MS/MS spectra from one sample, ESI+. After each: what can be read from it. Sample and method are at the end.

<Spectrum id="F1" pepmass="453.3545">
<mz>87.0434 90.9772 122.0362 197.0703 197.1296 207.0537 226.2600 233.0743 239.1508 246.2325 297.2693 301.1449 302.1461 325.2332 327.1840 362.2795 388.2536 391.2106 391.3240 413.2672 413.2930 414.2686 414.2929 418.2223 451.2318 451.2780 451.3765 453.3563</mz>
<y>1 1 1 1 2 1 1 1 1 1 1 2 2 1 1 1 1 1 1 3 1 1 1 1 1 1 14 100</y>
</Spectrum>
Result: Unassigned. Retention time: 36.6 min.

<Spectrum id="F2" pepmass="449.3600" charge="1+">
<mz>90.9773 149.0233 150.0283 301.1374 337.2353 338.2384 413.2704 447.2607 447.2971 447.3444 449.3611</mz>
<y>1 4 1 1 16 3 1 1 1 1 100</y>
<assignment>"" "" "" "" "C18H34NaO4+" "" "" "" "" "" "C26H50NaO4+ (precursor)"</assignment>
</Spectrum>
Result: Likely formula C26H50O4 ([M+Na]+, ion C26H50NaO4+). Likely class: Fatty Acyls. Retention time: 37.4 min.
Candidates for C26H50O4 [M+Na]+, with the chance of each: 19% bis (2ethylhexyl) sebacate, CCCCC(CC)COC(=O)CCCCCCCCC(=O)OCC(CC)CCCC; 10% Dioctyl sebacate, CCCCCCCCOC(=O)CCCCCCCCC(=O)OCCCCCCCC; 8% bis(6-methylheptyl) decanedioate, CC(C)CCCCCOC(=O)CCCCCCCCC(=O)OCCCCCC(C)C; 63% not listed

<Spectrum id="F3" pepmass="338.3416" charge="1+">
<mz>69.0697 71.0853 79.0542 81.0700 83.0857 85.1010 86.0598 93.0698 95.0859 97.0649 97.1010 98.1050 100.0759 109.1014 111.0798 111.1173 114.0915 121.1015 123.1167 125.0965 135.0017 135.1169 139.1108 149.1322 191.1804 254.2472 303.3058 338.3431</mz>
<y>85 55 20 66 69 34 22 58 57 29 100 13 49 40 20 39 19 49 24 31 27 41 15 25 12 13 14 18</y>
<assignment>"C5H9+" "C5H11+" "" "C6H9+" "C6H11+" "C6H13+" "C4H8NO+" "C7H9+" "C7H11+" "C6H9O+" "C7H13+" "" "C5H10NO+" "C8H13+" "C7H11O+" "C8H15+" "C6H12NO+" "C9H13+" "C9H15+" "C8H13O+" "" "C10H15+" "" "C11H17+" "" "" "" "C22H44NO+ (precursor)"</assignment>
</Spectrum>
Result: Level 3: C22H43NO | [M+H]+ | FA 22:1 amide or isomer. Class: fatty acid amide. Retention time: 39.0 min.

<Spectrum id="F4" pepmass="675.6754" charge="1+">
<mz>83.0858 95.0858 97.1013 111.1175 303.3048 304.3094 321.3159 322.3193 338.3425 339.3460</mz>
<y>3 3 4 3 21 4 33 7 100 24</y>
<assignment>"" "" "C7H13+" "" "C22H39+" "" "C22H41O+" "" "C22H44NO+" ""</assignment>
</Spectrum>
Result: The ion is C44H87N2O2+. Likely class: Fatty Acyls. Retention time: 39.2 min.

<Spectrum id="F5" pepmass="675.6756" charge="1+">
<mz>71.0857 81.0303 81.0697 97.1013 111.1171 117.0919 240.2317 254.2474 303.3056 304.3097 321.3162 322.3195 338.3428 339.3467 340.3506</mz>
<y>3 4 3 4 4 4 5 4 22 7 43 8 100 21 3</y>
<assignment>"" "" "" "" "C8H15+" "" "" "C16H32NO+" "C22H39+" "" "C22H41O+" "" "C22H44NO+" "" ""</assignment>
</Spectrum>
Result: The ion is C44H87N2O2+. Likely class: Fatty Acyls. Retention time: 39.1 min.

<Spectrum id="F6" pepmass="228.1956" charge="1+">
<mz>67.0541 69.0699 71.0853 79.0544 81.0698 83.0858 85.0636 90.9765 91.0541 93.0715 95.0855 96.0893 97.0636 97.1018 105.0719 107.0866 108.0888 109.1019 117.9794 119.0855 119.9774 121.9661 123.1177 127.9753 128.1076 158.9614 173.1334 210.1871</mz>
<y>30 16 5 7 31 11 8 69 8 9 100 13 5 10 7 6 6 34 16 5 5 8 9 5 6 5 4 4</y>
<assignment>"C5H7+" "C5H9+" "C5H11+" "C6H7+" "C6H9+" "C6H11+" "" "" "C7H7+" "" "C7H11+" "" "" "C7H13+" "" "C8H11+" "" "C8H13+" "" "C9H11+" "" "" "C9H15+" "" "C7H14NO+" "" "" ""</assignment>
</Spectrum>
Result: The ion is C13H26NO2+. Retention time: 39.2 min.

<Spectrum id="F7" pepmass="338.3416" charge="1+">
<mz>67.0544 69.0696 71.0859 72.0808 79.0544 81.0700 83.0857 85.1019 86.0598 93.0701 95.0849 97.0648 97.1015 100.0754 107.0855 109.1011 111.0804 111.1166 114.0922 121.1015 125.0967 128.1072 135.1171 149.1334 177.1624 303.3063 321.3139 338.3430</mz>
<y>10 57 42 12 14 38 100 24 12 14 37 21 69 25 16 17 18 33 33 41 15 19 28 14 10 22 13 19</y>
<assignment>"C5H7+" "C5H9+" "C5H11+" "" "" "C6H9+" "C6H11+" "C6H13+" "C4H8NO+" "C7H9+" "C7H11+" "C6H9O+" "C7H13+" "C5H10NO+" "C8H11+" "C8H13+" "C7H11O+" "C8H15+" "C6H12NO+" "C9H13+" "C8H13O+" "C7H14NO+" "C10H15+" "C11H17+" "" "C22H39+" "" "C22H44NO+ (precursor)"</assignment>
</Spectrum>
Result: C22H43NO, seen as [M+H]+: FA 22:1 amide. Retention time: 39.1 min.

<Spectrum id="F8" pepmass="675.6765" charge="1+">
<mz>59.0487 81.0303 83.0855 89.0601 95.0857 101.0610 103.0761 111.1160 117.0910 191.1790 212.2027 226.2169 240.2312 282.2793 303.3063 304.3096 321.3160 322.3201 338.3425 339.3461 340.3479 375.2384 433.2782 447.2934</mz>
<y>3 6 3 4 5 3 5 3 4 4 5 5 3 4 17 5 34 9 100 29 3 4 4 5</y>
<assignment>"" "" "" "" "C7H11+" "" "C5H11O2+" "" "" "" "" "C14H28NO+" "" "C18H36NO+" "C22H39+" "" "C22H41O+" "" "C22H44NO+" "" "" "" "" ""</assignment>
</Spectrum>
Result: The ion is C44H87N2O2+. Retention time: 39.1 min.

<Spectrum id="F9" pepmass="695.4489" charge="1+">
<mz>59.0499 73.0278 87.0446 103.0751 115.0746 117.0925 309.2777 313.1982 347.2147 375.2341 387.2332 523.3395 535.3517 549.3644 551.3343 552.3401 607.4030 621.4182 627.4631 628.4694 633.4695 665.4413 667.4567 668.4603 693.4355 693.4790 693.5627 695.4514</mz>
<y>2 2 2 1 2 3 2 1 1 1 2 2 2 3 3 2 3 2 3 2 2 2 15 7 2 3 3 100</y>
<assignment>"C3H7O+" "C3H5O2+" "C4H7O2+" "C5H11O2+" "" "" "C18H38NaO2+" "C15H30NaO5+" "" "C26H31O2+" "" "C31H48NaO5+" "" "" "C32H48NaO6+" "" "C38H55O6+" "C39H57O6+" "" "C39H64O6+•" "" "C39H62NaO7+" "C39H64NaO7+" "" "" "" "" "C40H64NaO8+ (precursor)"</assignment>
</Spectrum>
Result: The ion is C40H64NaO8+. Retention time: 37.8 min.

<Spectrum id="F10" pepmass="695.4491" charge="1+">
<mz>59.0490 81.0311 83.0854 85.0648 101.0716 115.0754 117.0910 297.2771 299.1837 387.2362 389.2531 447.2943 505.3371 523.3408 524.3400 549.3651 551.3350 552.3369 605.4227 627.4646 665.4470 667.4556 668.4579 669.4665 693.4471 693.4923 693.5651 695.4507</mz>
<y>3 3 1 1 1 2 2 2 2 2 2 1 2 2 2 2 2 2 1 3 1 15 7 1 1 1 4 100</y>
<assignment>"C3H7O+" "C3H6NaO+" "C6H11+" "C5H9O+" "" "C6H11O2+" "C6H13O2+" "" "C14H28NaO5+" "C18H36NaO7+" "" "C21H44NaO8+" "" "C31H48NaO5+" "" "" "C32H48NaO6+" "" "C39H57O5+" "C39H63O6+" "" "C39H64NaO7+" "" "" "" "" "" "C40H64NaO8+ (precursor)"</assignment>
</Spectrum>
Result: The ion is C40H64NaO8+. Retention time: 37.8 min.

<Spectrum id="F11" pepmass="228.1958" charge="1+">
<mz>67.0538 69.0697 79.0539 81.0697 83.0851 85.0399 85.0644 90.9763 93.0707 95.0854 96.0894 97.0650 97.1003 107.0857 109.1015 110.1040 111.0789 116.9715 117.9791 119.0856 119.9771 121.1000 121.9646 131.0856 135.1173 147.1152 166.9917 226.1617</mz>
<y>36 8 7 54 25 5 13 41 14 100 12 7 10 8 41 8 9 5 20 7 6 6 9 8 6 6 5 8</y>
<assignment>"C5H7+" "C5H9+" "C6H7+" "C6H9+" "C6H11+" "" "C5H9O+" "" "C7H9+" "C7H11+" "" "C6H9O+" "" "C8H11+" "C8H13+" "" "" "" "" "C9H11+" "" "" "" "" "C10H15+" "" "" ""</assignment>
</Spectrum>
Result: The ion is C13H26NO2+. Retention time: 39.3 min.

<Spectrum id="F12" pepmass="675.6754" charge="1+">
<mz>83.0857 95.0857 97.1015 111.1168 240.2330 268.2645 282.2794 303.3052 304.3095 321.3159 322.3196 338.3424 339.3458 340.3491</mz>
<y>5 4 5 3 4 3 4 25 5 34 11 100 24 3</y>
<assignment>"C6H11+" "C7H11+" "C7H13+" "" "C15H30NO+" "" "" "C22H39+" "" "C22H41O+" "" "C22H44NO+" "" ""</assignment>
</Spectrum>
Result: The ion is C44H87N2O2+. Likely class: Fatty Acyls. Retention time: 39.2 min.

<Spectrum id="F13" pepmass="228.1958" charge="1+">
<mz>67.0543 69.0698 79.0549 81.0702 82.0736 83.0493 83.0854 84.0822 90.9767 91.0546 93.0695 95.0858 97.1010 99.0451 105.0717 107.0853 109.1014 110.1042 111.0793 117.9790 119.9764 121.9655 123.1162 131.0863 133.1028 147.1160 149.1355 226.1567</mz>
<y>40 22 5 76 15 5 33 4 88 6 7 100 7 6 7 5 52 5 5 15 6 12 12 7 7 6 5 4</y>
<assignment>"C5H7+" "C5H9+" "C6H7+" "C6H9+" "" "C5H7O+" "C6H11+" "" "" "C7H7+" "C7H9+" "C7H11+" "C7H13+" "C5H7O2+" "" "C8H11+" "C8H13+" "" "" "" "" "" "C9H15+" "" "" "" "" ""</assignment>
</Spectrum>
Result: The ion is C13H26NO2+. Retention time: 39.2 min.

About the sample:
Sample origin: Pseudomonas aurantiaca
MS platform: maXis
Preparation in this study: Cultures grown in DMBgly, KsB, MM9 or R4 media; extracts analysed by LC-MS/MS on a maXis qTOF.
Study design: Paired omics dataset of Pseudomonas, Streptomyces and Nocardia strains grown in different media, with medium controls and blanks. Metabolites were profiled by LC-MS for molecular networking.
Medium: KsB
Strain: PB-St2
Title: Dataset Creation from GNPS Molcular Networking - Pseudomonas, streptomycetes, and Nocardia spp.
